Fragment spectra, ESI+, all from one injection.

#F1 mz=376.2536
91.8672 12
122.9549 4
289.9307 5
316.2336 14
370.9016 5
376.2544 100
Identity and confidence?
No annotation. RT = 4.8 min

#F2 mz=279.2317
57.0704 8 C4H9+
67.0545 50 C5H7+
69.0702 21 C5H9+
71.0859 9 C5H11+
81.0700 90 C6H9+
83.0858 13 C6H11+
93.0700 15 C7H9+
95.0855 81 C7H11+
107.0856 17 C8H11+
109.1012 35 C8H13+
119.0855 9 C9H11+
121.1008 16 C9H13+
123.1169 23 C9H15+
133.1011 8 C10H13+
135.1165 12 C10H15+
137.1321 21 C10H17+
147.1164 10 C11H15+
149.0235 26
149.1319 11 C11H17+
173.1324 9
261.2212 20 C18H29O+
279.2322 100 precursor
What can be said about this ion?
Composition C18H31O2+; not identified further. Likely class: Fatty Acyls. Confidence 1.00. RT = 4.8 min

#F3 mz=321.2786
55.0547 14 C4H7+
67.0546 49 C5H7+
69.0339 16 C4H5O+
69.0705 14 C5H9+
79.0545 18 C6H7+
81.0702 88 C6H9+
83.0858 20 C6H11+
87.0442 31 C4H7O2+
93.0700 26 C7H9+
95.0856 100 C7H11+
105.0699 16 C8H9+
107.0855 24 C8H11+
109.1011 53 C8H13+
113.0596 20 C6H9O2+
121.1011 39 C9H13+
123.1170 26 C9H15+
133.1010 23 C10H13+
135.1170 34 C10H15+
137.1328 17 C10H17+
149.1329 16 C11H17+
161.1322 15 C12H17+
303.2672 18 C21H35O+
Which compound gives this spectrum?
Composition C21H37O2+; not identified further. Confidence 1.00. RT = 4.8 min

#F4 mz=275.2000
81.0700 18 C6H9+
93.0699 12 C7H9+
95.0855 22 C7H11+
105.0699 14 C8H9+
107.0856 15 C8H11+
109.1013 13 C8H13+
119.0858 13 C9H11+
121.1012 21 C9H13+
133.1010 22 C10H13+
135.1169 19 C10H15+
145.1016 10 C11H13+
147.1168 30 C11H15+
153.0911 7 C9H13O2+
159.1168 11 C12H15+
161.1326 23 C12H17+
175.1480 10 C13H19+
179.1067 6 C11H15O2+
193.1225 10 C12H17O2+
215.1796 12 C16H23+
239.1797 14 C18H23+
257.1901 16 C18H25O+
275.2008 100 precursor
Identity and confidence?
Composition C18H27O2+; not identified further. Confidence 1.00. RT = 4.9 min

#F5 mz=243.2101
81.0701 13 C6H9+
93.0699 4 C7H9+
95.0856 14 C7H11+
105.0699 5 C8H9+
107.0855 7 C8H11+
109.1012 7 C8H13+
119.0855 4 C9H11+
121.1012 7 C9H13+
131.0854 2 C10H11+
133.1012 9 C10H13+
135.1168 12 C10H15+
145.1012 3 C11H13+
147.1168 12 C11H15+
149.1326 10 C11H17+
159.1170 4 C12H15+
161.1325 8 C12H17+
173.1326 7 C13H17+
187.1481 13 C14H19+
201.1638 6 C15H21+
215.1793 2 C16H23+
225.1639 4
243.2110 100 precursor
What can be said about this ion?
Composition C18H27+; not identified further. Confidence 1.00. RT = 4.9 min

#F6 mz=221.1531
69.0703 5 C5H9+
79.0543 5 C6H7+
81.0701 14 C6H9+
85.0649 5 C5H9O+
93.0699 15 C7H9+
95.0855 8 C7H11+
105.0699 15 C8H9+
107.0856 33 C8H11+
119.0856 17 C9H11+
121.1014 6 C9H13+
133.1012 11 C10H13+
143.0854 5 C11H11+
147.0807 5 C10H11O+
159.1170 20 C12H15+
161.0964 6 C11H13O+
161.1326 100 C12H17+
165.0913 12 C10H13O2+
175.1126 5 C12H15O+
175.1480 19 C13H19+
185.1326 21 C14H17+
203.1432 40 C14H19O+
221.1538 83 precursor
Identity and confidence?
C14H21O2+; most likely C14H20O2 as [M+H]+. No structure assigned. Confidence 0.86. RT = 4.9 min

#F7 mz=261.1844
81.0700 12 C6H9+
93.0700 9 C7H9+
95.0856 17 C7H11+
101.0599 9 C5H9O2+
105.0700 13 C8H9+
107.0854 13 C8H11+
109.1013 7 C8H13+
119.0856 19 C9H11+
121.1013 10 C9H13+
133.1012 26 C10H13+
145.1014 11 C11H13+
147.1169 22 C11H15+
159.1170 8 C12H15+
160.1247 7 C12H16+•
161.1324 12 C12H17+
183.1169 10 C14H15+
199.1483 6 C15H19+
201.1639 24 C15H21+
225.1638 21 C17H21+
226.1345 6
243.1745 18 C17H23O+
261.1851 100 precursor
Annotation?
Composition C17H25O2+; not identified further. Confidence 1.00. RT = 4.9 min

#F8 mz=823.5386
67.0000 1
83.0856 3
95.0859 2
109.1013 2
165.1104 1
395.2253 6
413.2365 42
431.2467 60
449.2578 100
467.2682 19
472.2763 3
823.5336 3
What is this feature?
Not annotated. RT = 4.9 min

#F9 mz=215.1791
67.0546 1 C5H7+
79.0544 1 C6H7+
81.0700 4 C6H9+
83.0857 1 C6H11+
91.0542 1 C7H7+
93.0699 4 C7H9+
95.0856 7 C7H11+
105.0699 8 C8H9+
107.0855 8 C8H11+
109.1012 4 C8H13+
117.0698 1 C9H9+
119.0856 10 C9H11+
121.1012 8 C9H13+
131.0855 4 C10H11+
133.1012 12 C10H13+
135.1168 3 C10H15+
145.1012 9 C11H13+
147.1168 4 C11H15+
159.1170 13 C12H15+
173.1326 7 C13H17+
187.1483 3 C14H19+
215.1796 100 precursor
What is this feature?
Composition C16H23+; not identified further. Confidence 1.00. RT = 4.9 min

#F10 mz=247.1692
55.0547 8 C4H7+
81.0701 12 C6H9+
93.0699 8 C7H9+
95.0857 10 C7H11+
101.0598 11 C5H9O2+
105.0699 15 C8H9+
107.0857 8 C8H11+
119.0856 30 C9H11+
124.0870 21
131.0857 7 C10H11+
133.1012 25 C10H13+
145.1013 13 C11H13+
147.1170 13 C11H15+
159.1171 9 C12H15+
169.1012 9 C13H13+
185.1327 13 C14H17+
187.1122 8 C13H15O+
187.1482 49 C14H19+
201.1638 8 C15H21+
211.1482 28 C16H19+
229.1590 28 C16H21O+
247.1695 100 precursor
What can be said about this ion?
Composition C16H23O2+; not identified further. May be an in-source fragment. Confidence 1.00. RT = 4.9 min

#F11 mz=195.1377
55.0547 4
67.0545 3
69.0701 2
79.0544 5 C6H7+
81.0701 58 C6H9+
83.0495 2
93.0699 23 C7H9+
95.0855 16 C7H11+
101.0596 5 C5H9O2+
107.0856 16 C8H11+
109.1012 2
119.0855 2
121.0649 4
121.1012 7 C9H13+
133.1012 10 C10H13+
135.0811 4 C9H11O+
135.1168 100 C10H15+
149.1327 14 C11H17+
153.0909 2
159.1170 13 C12H15+
177.1274 34 C12H17O+
195.1382 22 precursor
What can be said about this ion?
Composition C12H19O2+; not identified further. Confidence 1.00. RT = 4.9 min

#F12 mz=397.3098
81.0701 7 C6H9+
93.0699 5 C7H9+
95.0856 10 C7H11+
97.1013 7 C7H13+
105.0699 7 C8H9+
107.0855 8 C8H11+
109.1014 6 C8H13+
119.0855 7 C9H11+
131.0856 5 C10H11+
133.1012 8 C10H13+
135.1166 4 C10H15+
145.1013 14 C11H13+
147.1168 8 C11H15+
159.1170 13 C12H15+
161.1326 7 C12H17+
171.1168 5 C13H15+
199.1484 5 C15H19+
213.1637 11 C16H21+
227.1797 7 C17H23+
241.1956 9 C18H25+
255.2109 5 C19H27+
397.3106 100 precursor
What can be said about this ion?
Composition C27H41O2+; not identified further. Likely class: Steroids and steroid derivatives. Confidence 1.00. RT = 4.9 min

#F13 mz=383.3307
69.0704 16 C5H9+
81.0701 36 C6H9+
83.0857 16 C6H11+
95.0857 42 C7H11+
107.0859 22 C8H11+
109.1014 42 C8H13+
121.1015 21 C9H13+
127.1119 22 C8H15O+
133.1014 15 C10H13+
135.1172 20 C10H15+
147.1170 24 C11H15+
149.1328 14 C11H17+
159.1165 18 C12H15+
161.1329 25 C12H17+
163.1483 15 C12H19+
173.1324 15 C13H17+
175.1479 19 C13H19+
201.1642 20 C15H21+
203.1796 14 C15H23+
215.1800 25 C16H23+
365.3211 94 C27H41+
383.3321 100 precursor
What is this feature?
Composition C27H43O+; not identified further. Confidence 1.00. RT = 4.9 min.
Structure candidates, most likely first: CC(C)=CCCC(C)C1CCC2C3C(O)CC4CC(O)CCC4(C)C3CC(O)C12C as [M+H-2H2O]+: 0.06; 7-dehydrodesmosterol, CC(C)=CCCC(C)C1CCC2C3=CC=C4CC(O)CCC4(C)C3CCC21C as [M+H]+: 0.04; something else: 0.90

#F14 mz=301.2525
67.0546 56 C5H7+
81.0337 41 C5H5O+
81.0701 88 C6H9+
93.0699 19 C7H9+
95.0493 11 C6H7O+
95.0856 78 C7H11+
105.0701 15 C8H9+
107.0859 14 C8H11+
109.1013 41 C8H13+
119.0856 22 C9H11+
121.1012 20 C9H13+
123.1168 26 C9H15+
131.0856 18 C10H11+
133.1015 19 C10H13+
135.1169 15 C10H15+
137.1327 18 C10H17+
147.1168 13 C11H15+
159.1170 14 C12H15+
161.1325 14 C12H17+
187.1479 14 C14H19+
283.2420 17 C21H31+
301.2530 100 precursor
Annotation?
Composition C21H33O+; not identified further. Confidence 0.99. RT = 5.0 min

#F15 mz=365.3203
69.0703 10 C5H9+
81.0702 10 C6H9+
95.0854 10 C7H11+
107.0856 6 C8H11+
109.1013 12 C8H13+
121.1012 5 C9H13+
133.1010 4 C10H13+
135.1168 4 C10H15+
145.1010 6 C11H13+
147.1166 8 C11H15+
159.1172 7 C12H15+
173.1324 6 C13H17+
199.1477 6 C15H19+
201.1637 5 C15H21+
213.1638 7 C16H21+
215.1797 7 C16H23+
227.1789 6 C17H23+
253.1957 10 C19H25+
255.2104 8 C19H27+
269.2263 5 C20H29+
283.2429 7 C21H31+
365.3206 100 precursor
Best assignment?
Composition C27H41+; not identified further. Confidence 0.99. RT = 5.0 min

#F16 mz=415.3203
81.0701 6
95.0856 8 C7H11+
97.1011 7
105.0698 7 C8H9+
107.0855 8 C8H11+
109.1012 6 C8H13+
119.0855 12 C9H11+
121.1012 5 C9H13+
133.1009 7 C10H13+
145.1011 12 C11H13+
147.1169 7 C11H15+
159.1170 11 C12H15+
161.1327 5 C12H17+
171.1167 5 C13H15+
199.1483 6 C15H19+
213.1637 9 C16H21+
227.1794 8 C17H23+
241.1953 6 C18H25+
255.2111 6 C19H27+
289.2169 5 C19H29O2+
397.3104 100 C27H41O2+
415.3228 9 precursor
Best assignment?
Level 2: trihydroxycholestanoic acid | C27H46O5 | [M+H-2H2O]+ | CC(CCCC(C)C1CCC2C3C(O)CC4CC(O)CCC4(C)C3CC(O)C12C)C(=O)O. RT = 5.0 min

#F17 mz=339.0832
60.0450 4
70.9952 3 C3H3S+
81.0697 1 C6H9+
100.0216 2 C4H6NS+
107.0854 1
120.0443 1 C7H6NO+
126.0373 4 C6H8NS+
158.0637 7 C7H12NOS+
160.0428 69 C6H10NO2S+
178.0322 1
180.0478 8 C9H10NOS+
186.0585 100 C8H12NO2S+
190.0322 73 C10H8NOS+
220.0461 3
220.0667 2
222.0044 2 C10H8NOS2+
224.0204 2
241.1938 1
295.2432 1
321.2584 12
339.0836 56 precursor
What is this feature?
[M+H]+ of C15H18N2O3S2. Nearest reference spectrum Pyochelin Methyl Ester, C1SC(C2CSC(c3ccccc3O)=N2)N(C)C1C(=O)OC; the fit is partial, so an isomer is as likely. RT = 5.0 min

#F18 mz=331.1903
69.0703 8
81.0700 5
149.0595 4
173.0595 6 C11H9O2+
191.1062 22 C12H15O2+
197.0963 8 C14H13O+
203.1066 4 C13H15O2+
205.1226 9 C13H17O2+
215.1072 26 C14H15O2+
217.1231 9 C14H17O2+
225.1276 15 C16H17O+
229.1228 8 C15H17O2+
243.1374 14 C16H19O2+
245.1531 7 C16H21O2+
257.1903 5 C18H25O+
267.1746 44 C19H23O+
275.1277 8 C16H19O4+
285.1851 100 C19H25O2+
289.1437 10 C17H21O4+
303.1969 13
313.1792 8 C20H25O3+
331.1903 67 precursor
What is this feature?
C20H26O4, seen as [M+H]+. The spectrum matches carnosol, CC(C)c1cc2c(c(O)c1O)C13CCCC(C)(C)C1CC2OC3=O (MSI level 2). Stereochemistry is not determined. RT = 5.0 min

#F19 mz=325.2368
57.0705 16 C4H9+
67.0545 5 C5H7+
73.0654 4
93.0702 5 C7H9+
97.1012 5 C7H13+
107.0856 5 C8H11+
109.1014 5 C8H13+
111.0441 6 C6H7O2+
125.0964 15 C8H13O+
149.0950 5
189.1646 4 C14H21+
209.1533 5 C13H21O2+
235.1689 8 C15H23O2+
279.2325 40 C18H31O2+
307.2270 100 C19H31O3+
Best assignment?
C19H33O4+; most likely C19H32O4 as [M+H]+. No structure assigned. Confidence 0.96. RT = 5.1 min

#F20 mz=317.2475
67.0547 36 C5H7+
69.0703 16 C5H9+
71.0858 58 C5H11+
79.0543 16 C6H7+
81.0337 100 C5H5O+
81.0699 39 C6H9+
83.0491 16 C5H7O+
91.0542 13 C7H7+
91.8683 15
93.0698 25 C7H9+
95.0491 20 C6H7O+
95.0858 19 C7H11+
99.0805 48 C6H11O+
105.0699 13 C8H9+
107.0854 18 C8H11+
109.1018 16 C8H13+
119.0857 22 C9H11+
121.1012 21 C9H13+
147.1170 17 C11H15+
153.1279 14 C10H17O+
203.1432 15 C14H19O+
317.2479 81 precursor
Annotation?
Composition C21H33O2+; not identified further. Confidence 0.99. RT = 5.1 min.
Structure candidates for C21H32O2 [M+H]+, most likely first: CCCCCC(=O)C=CC=CCCCCCCCc1ccco1 (in silico): 0.11; something else: 0.89

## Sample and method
Source: Homo sapiens
Mass spectrometer: Q Exactive
Material: feces
Time: 14 days before diet
Treatment: Rox diet
Clinical group: rheumatoid arthritis
Project: Pilot Data - Human Rheumatoid arthritis
Tags: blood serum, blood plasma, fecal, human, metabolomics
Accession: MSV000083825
